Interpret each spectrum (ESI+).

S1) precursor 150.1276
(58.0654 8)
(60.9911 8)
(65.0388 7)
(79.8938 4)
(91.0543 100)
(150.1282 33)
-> Composition C10H16N+; not identified further. Class: Benzene and substituted derivatives. (p = 1.00). Eluted at 285 s. Collision energy 53.
Peaks: 58.0654 = C3H8N+ (C7H8 lost); 65.0388 = C5H5+ (C5H11N lost); 91.0543 = C7H7+ (C3H9N lost); 150.1282 = C10H16N+ precursor
Ranked candidates for C10H16N [M]+: Benzyltrimethylammonium, C[N+](C)(C)Cc1ccccc1 0.30; not listed 0.70

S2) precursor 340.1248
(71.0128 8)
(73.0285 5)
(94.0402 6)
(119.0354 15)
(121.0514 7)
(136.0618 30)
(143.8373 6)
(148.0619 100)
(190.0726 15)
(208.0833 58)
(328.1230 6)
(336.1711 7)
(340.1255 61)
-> Ion C13H18N5O6+, likely [M+H]+ of C13H17N5O6; structure open. Class: Purine nucleosides. (p = 0.97). Eluted at 292 s. Collision energy 53.
Peaks: 71.0128 = C3H3O2+; 73.0285 = C3H5O2+; 94.0402 = C4H4N3+; 119.0354 = C5H3N4+; 121.0514 = C5H5N4+; 136.0618 = C5H6N5+; 148.0619 = C6H6N5+; 190.0726 = C8H8N5O+; 208.0833 = C8H10N5O2+; 340.1255 = C13H18N5O6+ precursor
Ranked candidates for C13H17N5O6 [M+H]+: O=C(O)CCNc1ncnc2c1ncn2C1OC(CO)C(O)C1O (in silico) 0.19; not listed 0.81

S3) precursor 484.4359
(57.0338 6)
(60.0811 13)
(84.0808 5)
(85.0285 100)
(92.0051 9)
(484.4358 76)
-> Composition C29H58NO4+; not identified further. Class: Fatty Acyls. (p = 1.00). Eluted at 302 s. Collision energy 53.
Peaks: 57.0338 = C3H5O+; 60.0811 = C3H10N+; 84.0808 = C5H10N+; 85.0285 = C4H5O2+; 484.4358 = C29H58NO4+ precursor

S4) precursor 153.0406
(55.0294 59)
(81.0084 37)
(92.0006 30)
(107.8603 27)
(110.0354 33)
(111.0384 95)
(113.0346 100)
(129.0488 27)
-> Composition C5H5N4O2+; not identified further. (p = 0.98). Eluted at 312 s. Collision energy 53.
Peaks: 55.0294 = C2H3N2+ (C3H2N2O2 lost); 81.0084 = C3HN2O+ (C2H4N2O lost); 92.0006 = C4N2O+•; 110.0354 = C4H4N3O+ (HNCO lost); 113.0346 = C4H5N2O2+ (CN2 lost)

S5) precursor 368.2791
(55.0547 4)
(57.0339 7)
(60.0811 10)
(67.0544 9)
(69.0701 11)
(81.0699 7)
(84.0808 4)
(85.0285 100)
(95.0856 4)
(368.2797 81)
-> Composition C21H38NO4+; not identified further. Class: Fatty Acyls. (p = 1.00). Eluted at 318 s. Collision energy 53.
Peaks: 55.0547 = C4H7+; 57.0339 = C3H5O+; 60.0811 = C3H10N+; 67.0544 = C5H7+; 69.0701 = C5H9+; 81.0699 = C6H9+; 84.0808 = C5H10N+; 85.0285 = C4H5O2+; 95.0856 = C7H11+; 368.2797 = C21H38NO4+ precursor

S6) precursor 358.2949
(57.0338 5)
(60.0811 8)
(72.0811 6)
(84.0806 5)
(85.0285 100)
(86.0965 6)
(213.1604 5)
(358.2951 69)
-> Composition C20H40NO4+; not identified further. Class: Fatty Acyls. (p = 1.00). Eluted at 328 s. Collision energy 53.
Peaks: 57.0338 = C3H5O+; 60.0811 = C3H10N+; 72.0811 = C4H10N+; 84.0806 = C5H10N+; 85.0285 = C4H5O2+; 86.0965 = C5H12N+; 358.2951 = C20H40NO4+ precursor

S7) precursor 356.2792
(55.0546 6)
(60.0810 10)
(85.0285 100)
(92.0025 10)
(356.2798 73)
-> Composition C20H38NO4+; not identified further. Class: Fatty Acyls. (p = 1.00). Eluted at 328 s. Collision energy 53.
Peaks: 55.0546 = C4H7+; 60.0810 = C3H10N+; 85.0285 = C4H5O2+; 356.2798 = C20H38NO4+ precursor

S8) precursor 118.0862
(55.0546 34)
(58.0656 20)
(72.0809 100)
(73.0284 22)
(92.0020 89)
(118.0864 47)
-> Composition C5H12NO2+; not identified further. (p = 1.00). Eluted at 335 s. Collision energy 53.
Peaks: 55.0546 = C4H7+ (CH5NO2 lost); 58.0656 = C3H8N+ (C2H4O2 lost); 72.0809 = C4H10N+ (CH2O2 lost); 73.0284 = C3H5O2+ (C2H7N lost); 118.0864 = C5H12NO2+ precursor

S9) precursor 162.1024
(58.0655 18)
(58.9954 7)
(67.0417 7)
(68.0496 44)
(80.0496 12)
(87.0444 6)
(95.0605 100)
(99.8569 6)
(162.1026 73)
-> Ion C9H12N3+, likely [M+H]+ of C9H11N3; structure open. (p = 0.98). Eluted at 338 s. Collision energy 53.
Peaks: 58.0655 = C3H8N+; 68.0496 = C4H6N+ (C5H6N2 lost); 80.0496 = C5H6N+ (C4H6N2 lost); 95.0605 = C5H7N2+ (C4H5N lost); 162.1026 = C9H12N3+ precursor
Ranked candidates for C9H11N3 [M+H]+: 5-(2-pyrrol-1-ylethyl)-1H-imidazole, c1ccn(CCc2cnc[nH]2)c1 0.45; not listed 0.55

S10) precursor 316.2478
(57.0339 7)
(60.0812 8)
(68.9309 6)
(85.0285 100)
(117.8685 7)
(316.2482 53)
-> Composition C17H34NO4+; not identified further. Class: Fatty Acyls. (p = 1.00). Eluted at 344 s. Collision energy 53.
Peaks: 57.0339 = C3H5O+; 60.0812 = C3H10N+; 85.0285 = C4H5O2+; 316.2482 = C17H34NO4+ precursor

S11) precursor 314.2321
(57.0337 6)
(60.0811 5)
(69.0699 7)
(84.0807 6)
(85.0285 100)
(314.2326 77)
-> Composition C17H32NO4+; not identified further. Class: Fatty Acyls. (p = 1.00). Eluted at 357 s. Collision energy 53.
Peaks: 57.0337 = C3H5O+; 60.0811 = C3H10N+; 69.0699 = C5H9+; 84.0807 = C5H10N+; 85.0285 = C4H5O2+; 314.2326 = C17H32NO4+ precursor

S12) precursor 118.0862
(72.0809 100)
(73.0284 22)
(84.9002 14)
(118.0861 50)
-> Composition C5H12NO2+; not identified further. Class: Carboxylic acids and derivatives. (p = 1.00). Eluted at 357 s. Collision energy 53.
Peaks: 72.0809 = C4H10N+ (CH2O2 lost); 73.0284 = C3H5O2+ (C2H7N lost); 118.0861 = C5H12NO2+ precursor

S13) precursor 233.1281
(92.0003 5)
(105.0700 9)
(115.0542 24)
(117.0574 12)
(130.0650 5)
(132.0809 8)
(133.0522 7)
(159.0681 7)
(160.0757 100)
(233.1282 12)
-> Ion C13H17N2O2+, likely [M+H]+ of C13H16N2O2; structure open. Class: Indoles and derivatives. (p = 0.93). Eluted at 374 s. Collision energy 53.
Peaks: 105.0700 = C8H9+; 115.0542 = C9H7+; 117.0574 = C8H7N+•; 130.0650 = C9H8N+; 132.0809 = C9H10N+; 160.0757 = C10H10NO+ (C3H7NO lost); 233.1282 = C13H17N2O2+ precursor

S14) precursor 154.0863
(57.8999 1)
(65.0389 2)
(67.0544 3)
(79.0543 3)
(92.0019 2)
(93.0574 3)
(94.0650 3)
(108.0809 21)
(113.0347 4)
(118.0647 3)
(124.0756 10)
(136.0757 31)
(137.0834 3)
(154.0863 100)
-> Ion C8H12NO2+, likely [M+H]+ of C8H11NO2; structure open. Class: Pyridines and derivatives. (p = 0.99). Eluted at 420 s. Collision energy 53.
Peaks: 65.0389 = C5H5+ (C3H7NO2 lost); 67.0544 = C5H7+ (C3H5NO2 lost); 79.0543 = C6H7+ (C2H5NO2 lost); 93.0574 = C6H7N+•; 94.0650 = C6H8N+ (C2H4O2 lost); 108.0809 = C7H10N+ (CH2O2 lost); 118.0647 = C8H8N+ (2 H2O lost); 124.0756 = C7H10NO+ (CH2O lost); 136.0757 = C8H10NO+ (H2O lost); 154.0863 = C8H12NO2+ precursor
Ranked candidates for C8H11NO2 [M+H]+: 4-Deoxypyridoxine, Cc1ncc(CO)c(C)c1O 0.36; 5-(hydroxymethyl)-2,6-dimethylpyridin-3-ol, Cc1nc(C)c(CO)cc1O 0.04; 4-(hydroxymethyl)-2,5-dimethylpyridin-3-ol, Cc1cnc(C)c(O)c1CO 0.03; not listed 0.57

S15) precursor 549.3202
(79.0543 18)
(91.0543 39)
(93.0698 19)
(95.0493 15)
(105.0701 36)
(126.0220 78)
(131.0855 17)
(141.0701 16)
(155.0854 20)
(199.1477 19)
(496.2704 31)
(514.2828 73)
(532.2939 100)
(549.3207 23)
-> Ion C26H49N2O8S+; neutral C26H45NO8S, RDBE 5; structure open. Eluted at 432 s. Collision energy 53.
Peaks: 79.0543 = C6H7+; 91.0543 = C7H7+; 93.0698 = C7H9+; 95.0493 = C6H7O+; 105.0701 = C8H9+; 126.0220 = C2H8NO3S+; 131.0855 = C10H11+; 141.0701 = C11H9+; 155.0854 = C12H11+; 199.1477 = C15H19+; 514.2828 = C26H44NO7S+ (H2O + NH3 lost); 532.2939 = C26H46NO8S+ (NH3 lost); 549.3207 = C26H49N2O8S+ precursor

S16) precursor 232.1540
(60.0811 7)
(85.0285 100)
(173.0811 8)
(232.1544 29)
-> Fragments are those of a acylcarnitine. Mass fits CAR 4:0, C11H21NO4, as [M+H]+. The spectrum gives chain length, not branching or attachment site. Eluted at 446 s. Collision energy 53.
Peaks: 60.0811 = C3H10N+; 85.0285 = C4H5O2+; 173.0811 = C8H13O4+ (C3H9N lost); 232.1544 = C11H22NO4+ precursor

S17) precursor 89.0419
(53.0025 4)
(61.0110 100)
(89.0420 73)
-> Composition C4H9S+; not identified further. (p = 0.93). Eluted at 452 s. Collision energy 53.
Peaks: 61.0110 = C2H5S+ (C2H4 lost); 89.0420 = C4H9S+ precursor

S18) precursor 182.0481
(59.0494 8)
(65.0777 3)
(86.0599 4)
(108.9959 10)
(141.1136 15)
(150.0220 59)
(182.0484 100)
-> Ion C5H12NO4S+, likely [M+H]+ of C5H11NO4S; structure open. (p = 0.72). Eluted at 455 s. Collision energy 53.
Peaks: 59.0494 = C3H7O+; 86.0599 = C4H8NO+ (CH4O3S lost); 108.9959 = C2H5O3S+ (C3H7NO lost); 150.0220 = C4H8NO3S+ (CH4O lost); 182.0484 = C5H12NO4S+ precursor
Ranked candidates for C5H11NO4S [M+H]+: COC(C)=NCCS(=O)(=O)O (in silico) 0.14; not listed 0.86

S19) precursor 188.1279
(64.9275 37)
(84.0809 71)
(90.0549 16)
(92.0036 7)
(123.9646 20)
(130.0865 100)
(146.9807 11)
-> Ion C9H18NO3+, likely [M+H]+ of C9H17NO3; structure open. (p = 0.92). Eluted at 469 s. Collision energy 53.
Peaks: 84.0809 = C5H10N+; 90.0549 = C3H8NO2+ (C6H10O lost); 130.0865 = C6H12NO2+ (C3H6O lost)
Ranked candidates for C9H17NO3 [M+H]+: CC(=O)CC(C)NC(C)(C)C(=O)O 0.18; CC(=O)CC(C)(C)NC(C)C(=O)O (in silico) 0.07; not listed 0.75

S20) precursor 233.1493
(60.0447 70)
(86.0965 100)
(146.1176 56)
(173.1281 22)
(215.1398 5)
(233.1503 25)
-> Ion C10H21N2O4+, likely [M+H]+ of C10H20N2O4; structure open. Class: Carboxylic acids and derivatives. (p = 0.99). Eluted at 472 s. Collision energy 53.
Peaks: 60.0447 = C2H6NO+; 86.0965 = C5H12N+; 146.1176 = C7H16NO2+ (C3H5NO2 lost); 173.1281 = C8H17N2O2+ (C2H4O2 lost); 215.1398 = C10H19N2O3+ (H2O lost); 233.1503 = C10H21N2O4+ precursor
Ranked candidates for C10H20N2O4 [M+H]+: CCC(C)C(NC(=O)C(N)CO)C(=O)OC (in silico) 0.12; not listed 0.88

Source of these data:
Instrument: Thermo Q Exactive Orbitrap
Run details: run type: pooled QC; chromatography: HILIC; Merck SeQuant ZIC-HILIC (150 x 2.1 mm, 5 µm); material: Duodenum
Title: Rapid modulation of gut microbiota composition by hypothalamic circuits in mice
